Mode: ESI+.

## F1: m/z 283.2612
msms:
  - [265.2501, 100, "C18H33O+"]
  - [247.2398, 50, "C18H31+"]
  - [283.2592, 47]
  - [153.1247, 25]
  - [125.0947, 21, "C8H13O+"]
  - [266.2518, 19]
  - [195.1721, 18, "C13H23O+"]
  - [149.1292, 17]
  - [213.1845, 17, "C13H25O2+"]
  - [83.0858, 16, "C6H11+"]
Annotation: The ion is C18H35O2+. Confidence 1.00. tR 508 s.

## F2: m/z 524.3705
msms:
  - [524.3700, 100, "C26H55NO7P+ (precursor)"]
  - [184.0717, 47, "C5H15NO4P+"]
  - [104.1068, 14, "C5H14NO+"]
  - [341.3036, 12, "C21H41O3+"]
  - [124.9995, 4, "C2H6O4P+"]
  - [506.3600, 4, "C26H53NO6P+"]
  - [185.0748, 4]
  - [508.3040, 2]
  - [342.3080, 2]
  - [421.2711, 2, "C21H42O6P+"]
Annotation: LPC 18:0, C26H54NO7P, [M+H]+; lysophosphatidylcholine by its class-specific fragments. tR 506 s.

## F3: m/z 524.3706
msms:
  - [184.0724, 100, "C5H15NO4P+"]
  - [524.3679, 44, "C26H55NO7P+ (precursor)"]
  - [341.3031, 10, "C21H41O3+"]
  - [124.9980, 8, "C2H6O4P+"]
  - [185.0738, 8]
  - [226.9408, 6]
  - [142.0252, 4]
  - [210.9009, 4]
  - [229.9451, 4]
  - [341.2455, 4]
Annotation: The ion is C26H55NO7P+. Confidence 1.00. tR 498 s.

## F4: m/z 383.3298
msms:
  - [383.3274, 100, "C27H43O+ (precursor)"]
  - [163.1472, 34, "C12H19+"]
  - [177.1611, 14]
  - [175.1447, 13]
  - [173.1300, 11]
  - [365.3212, 10, "C27H41+"]
  - [121.1012, 10, "C9H13+"]
  - [149.1327, 10, "C11H17+"]
  - [147.1154, 8, "C11H15+"]
  - [187.1483, 8, "C14H19+"]
Annotation: The ion is C27H43O+. Confidence 1.00. tR 514 s.

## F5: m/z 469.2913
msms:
  - [155.0088, 100, "C3H8O5P+"]
  - [469.2899, 81, "C22H46O8P+ (precursor)"]
  - [229.0450, 66, "C6H14O7P+"]
  - [173.0196, 30, "C3H10O6P+"]
  - [98.9838, 21, "H4O4P+"]
  - [395.2538, 14, "C19H40O6P+"]
  - [97.1006, 7, "C7H13+"]
  - [83.0855, 6, "C6H11+"]
  - [297.2785, 6, "C19H37O2+"]
  - [221.2248, 3]
Annotation: [M+H]+ of LPG O-16:1, C22H45O8P. Confidence 0.94. tR 500 s.

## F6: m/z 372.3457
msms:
  - [372.3465, 100, "C22H46NO3+ (precursor)"]
  - [328.3189, 24, "C20H42NO2+"]
  - [310.3069, 12, "C20H40NO+"]
  - [329.3214, 7]
  - [356.3160, 4, "C21H42NO3+"]
  - [311.3116, 4]
  - [298.3107, 4, "C19H40NO+"]
  - [354.3324, 2]
  - [280.2944, 2]
  - [278.2855, 2, "C19H36N+"]
Annotation: The ion is C22H46NO3+. Confidence 0.99. tR 493 s.

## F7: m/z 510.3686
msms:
  - [142.0250, 100, "C2H9NO4P+"]
  - [369.3497, 39, "C27H45+"]
  - [370.3545, 10]
  - [341.3045, 7]
  - [147.1165, 4, "C11H15+"]
  - [510.3684, 3, "C29H53NO4P+ (precursor)"]
  - [135.1152, 3, "C10H15+"]
  - [161.1312, 2, "C12H17+"]
Annotation: Level 3: C29H52NO4P | [M+H]+ | CC(C)CCCC(C)C1CCC2C3CC=C4CC(OP(=O)(O)OCCN)CCC4(C)C3CCC12C or isomer. tR 554 s.

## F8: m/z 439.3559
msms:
  - [439.3547, 100, "C30H47O2+ (precursor)"]
  - [421.3430, 37, "C30H45O+"]
  - [245.1880, 28, "C17H25O+"]
  - [285.2212, 21, "C20H29O+"]
  - [95.0860, 19, "C7H11+"]
  - [149.1310, 15, "C11H17+"]
  - [175.1461, 13, "C13H19+"]
  - [381.3136, 13, "C27H41O+"]
  - [219.1722, 12, "C15H23O+"]
  - [215.1797, 12, "C16H23+"]
Annotation: The ion is C30H47O2+. Confidence 0.90. tR 529 s.

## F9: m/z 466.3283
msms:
  - [466.3289, 100, "C23H49NO6P+ (precursor)"]
  - [294.3136, 29, "C20H40N+"]
  - [312.3261, 6, "C20H42NO+"]
  - [295.3137, 5]
  - [155.0071, 4]
  - [392.2933, 3, "C20H43NO4P+"]
  - [448.3186, 2, "C23H47NO5P+"]
  - [423.2843, 2, "C21H44O6P+"]
  - [463.3271, 1]
  - [449.3214, 1]
Annotation: The ion is C23H49NO6P+. Confidence 1.00. tR 520 s.

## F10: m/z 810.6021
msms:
  - [184.0715, 100, "C5H15NO4P+"]
  - [810.5959, 35, "C46H85NO8P+ (precursor)"]
  - [185.0721, 9]
  - [808.5888, 8]
  - [125.0001, 8, "C2H6O4P+"]
  - [553.2538, 4]
  - [675.0388, 4]
  - [146.9896, 4]
  - [807.5684, 4]
  - [685.6113, 3]
Annotation: Fragments are those of a phosphatidylcholine. Mass fits PC 38:4, C46H84NO8P, as [M+H]+. tR 539 s.

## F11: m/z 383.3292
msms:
  - [383.3271, 100, "C27H43O+ (precursor)"]
  - [163.1464, 44, "C12H19+"]
  - [365.3210, 21, "C27H41+"]
  - [175.1467, 20, "C13H19+"]
  - [215.1788, 15, "C16H23+"]
  - [177.1629, 14, "C13H21+"]
  - [161.1299, 13]
  - [201.1639, 13, "C15H21+"]
  - [119.0845, 13, "C9H11+"]
  - [233.1870, 12]
Annotation: The ion is C27H43O+. Confidence 1.00. tR 513 s.

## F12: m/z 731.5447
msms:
  - [377.2646, 100]
  - [374.2571, 23]
  - [378.2681, 19]
  - [551.3981, 14, "C32H55O7+"]
  - [551.8995, 12]
  - [374.7580, 10]
  - [552.3972, 6]
  - [184.0727, 6]
  - [337.2009, 4]
  - [379.2681, 4]
Annotation: The ion is C42H76NaO8+. Confidence 0.99. tR 549 s.

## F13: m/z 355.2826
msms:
  - [263.2364, 100, "C18H31O+"]
  - [245.2250, 54, "C18H29+"]
  - [337.2774, 50]
  - [264.2377, 27]
  - [121.0998, 22, "C9H13+"]
  - [81.0700, 21, "C6H9+"]
  - [149.1293, 21]
  - [338.2728, 20]
  - [95.0857, 20, "C7H11+"]
  - [135.1138, 19]
Annotation: Likely formula C21H38O4 ([M+H]+, ion C21H39O4+). Likely class: Fatty Acyls. Confidence 0.95. tR 542 s.

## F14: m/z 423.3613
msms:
  - [423.3629, 100, "C30H47O+ (precursor)"]
  - [203.1790, 19, "C15H23+"]
  - [217.1982, 16]
  - [201.1624, 15, "C15H21+"]
  - [95.0863, 13, "C7H11+"]
  - [189.1617, 13, "C14H21+"]
  - [255.2084, 10, "C19H27+"]
  - [215.1755, 10]
  - [177.1623, 10, "C13H21+"]
  - [119.0868, 8, "C9H11+"]
Annotation: The ion is C30H47O+. Confidence 0.91. tR 559 s.

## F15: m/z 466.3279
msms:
  - [466.3281, 100, "C23H49NO6P+ (precursor)"]
  - [294.3134, 32, "C20H40N+"]
  - [312.3242, 7, "C20H42NO+"]
  - [295.3172, 6]
  - [425.3023, 3, "C21H46O6P+"]
  - [313.3279, 3]
  - [448.3226, 2, "C23H47NO5P+"]
  - [423.2845, 2, "C21H44O6P+"]
  - [155.0082, 2]
  - [392.2912, 2, "C20H43NO4P+"]
Annotation: The ion is C23H49NO6P+. Confidence 1.00. tR 517 s.

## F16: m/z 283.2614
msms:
  - [265.2504, 100, "C18H33O+"]
  - [247.2399, 75, "C18H31+"]
  - [283.2611, 59, "C18H35O2+ (precursor)"]
  - [85.1004, 31, "C6H13+"]
  - [139.1090, 25]
  - [181.1568, 25, "C12H21O+"]
  - [177.1621, 25]
  - [153.1260, 24, "C10H17O+"]
  - [185.1513, 23]
  - [135.1162, 22, "C10H15+"]
Annotation: The ion is C18H35O2+. Confidence 1.00. tR 509 s.

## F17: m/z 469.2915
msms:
  - [155.0090, 100, "C3H8O5P+"]
  - [469.2918, 71, "C22H46O8P+ (precursor)"]
  - [229.0456, 65, "C6H14O7P+"]
  - [173.0199, 30, "C3H10O6P+"]
  - [395.2552, 14, "C19H40O6P+"]
  - [98.9833, 14, "H4O4P+"]
  - [297.2777, 7, "C19H37O2+"]
  - [97.1001, 4]
  - [396.2599, 4]
  - [221.2241, 3]
Annotation: [M+H]+ of LPG O-16:1, C22H45O8P. Confidence 0.94. tR 498 s.

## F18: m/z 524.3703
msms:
  - [524.3697, 100, "C26H55NO7P+ (precursor)"]
  - [184.0712, 40]
  - [341.3049, 12, "C21H41O3+"]
  - [104.1061, 10, "C5H14NO+"]
  - [421.2686, 5, "C21H42O6P+"]
  - [342.3072, 4]
  - [506.3604, 4, "C26H53NO6P+"]
  - [508.3032, 4]
  - [124.9993, 3, "C2H6O4P+"]
  - [88.0387, 3, "C3H6NO2+"]
Annotation: [M+H]+ of LPC 18:0, C26H54NO7P (rule-based lipid annotation). Branching and the place of the chain on the backbone are not determined. tR 505 s.

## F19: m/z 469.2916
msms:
  - [155.0090, 100, "C3H8O5P+"]
  - [469.2917, 85, "C22H46O8P+ (precursor)"]
  - [229.0451, 66, "C6H14O7P+"]
  - [173.0190, 34, "C3H10O6P+"]
  - [395.2539, 19, "C19H40O6P+"]
  - [98.9828, 19, "H4O4P+"]
  - [297.2742, 10]
  - [97.1000, 7, "C7H13+"]
  - [83.0859, 6, "C6H11+"]
  - [156.0129, 5]
Annotation: [M+H]+ of LPG O-16:1, C22H45O8P. Confidence 0.94. tR 497 s.

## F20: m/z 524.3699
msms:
  - [524.3705, 100, "C26H55NO7P+ (precursor)"]
  - [184.0717, 68, "C5H15NO4P+"]
  - [341.3024, 31, "C21H41O3+"]
  - [104.1062, 21, "C5H14NO+"]
  - [106.0492, 6, "C3H8NO3+"]
  - [421.2703, 5, "C21H42O6P+"]
  - [124.9982, 5, "C2H6O4P+"]
  - [342.3079, 4]
  - [508.3043, 4]
  - [185.0746, 3]
Annotation: [M+H]+ of LPC 18:0, C26H54NO7P (rule-based lipid annotation). tR 508 s.

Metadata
Organism: Mus musculus
Mass spectrometer: maXis
Preparation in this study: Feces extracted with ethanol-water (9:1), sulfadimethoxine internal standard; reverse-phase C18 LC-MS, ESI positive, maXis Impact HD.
Genotype: wild type
Antibiotics: none
Strain: C57Bl/6
Time: 11 months
Extract: ethanol-water (9:1)
Material: feces
Health: NASH,lean, adenomas
Method: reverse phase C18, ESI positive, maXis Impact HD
Treatment: normal chow diet
Title: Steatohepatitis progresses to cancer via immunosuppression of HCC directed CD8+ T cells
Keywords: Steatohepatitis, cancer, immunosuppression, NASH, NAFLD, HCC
